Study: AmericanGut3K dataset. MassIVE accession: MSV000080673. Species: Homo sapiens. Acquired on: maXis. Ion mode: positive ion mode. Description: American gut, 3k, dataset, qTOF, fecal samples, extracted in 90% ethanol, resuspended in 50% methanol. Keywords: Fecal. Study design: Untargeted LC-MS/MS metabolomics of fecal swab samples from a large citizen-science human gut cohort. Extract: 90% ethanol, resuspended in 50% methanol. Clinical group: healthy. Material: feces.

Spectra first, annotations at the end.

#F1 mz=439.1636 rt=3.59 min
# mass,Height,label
180.0786,142,C13H10N+
190.0638,74,C14H8N+
192.0774,100,C8H15ClNO2+
205.0768,68,C13H14Cl+
206.0801,63,
207.0903,1000,C14H11N2+
208.0954,109,
235.0971,84,
375.1396,55,
377.1291,113,
385.1768,126,C22H21N6O+ loss of H3ClO
393.1482,62,
421.1557,193,
423.1483,47,
439.1632,231,C22H24ClN6O2+ (precursor)
#F2 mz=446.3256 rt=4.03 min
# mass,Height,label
80.0529,80,
129.0775,55,
133.1024,46,
157.1014,66,
177.1108,41,
195.1845,53,
242.0731,43,
271.2044,91,C19H27O+
273.2177,43,C19H29O+
381.2690,46,
416.1510,40,
428.3139,1000,C27H42NO3+ loss of H2O
429.3178,366,
430.3309,316,
431.3239,56,
446.3301,162,
#F3 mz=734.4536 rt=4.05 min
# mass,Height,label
89.0603,78,
133.0835,171,
177.1142,96,C11H15NO+•
197.1132,42,
215.1263,642,C11H19O4+
216.1331,50,
241.1428,106,C13H21O4+
259.1541,140,C16H21NO2+•
303.1799,65,C15H27O6+
347.2096,58,
391.2316,70,C19H35O8+
446.3251,44,
699.4160,75,C33H63O15+ loss of H2O + NH3
717.4188,100,C33H65O16+ loss of NH3
718.4355,56,
719.4622,39,
732.4489,42,
734.4531,1000,

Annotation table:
F1 (439.1636): Composition C22H24ClN6O2+; not identified further. (p = 0.99)
F2 (446.3256): Composition C27H44NO4+; not identified further.
F3 (734.4536): Composition C33H68NO16+; not identified further. (p = 0.95)
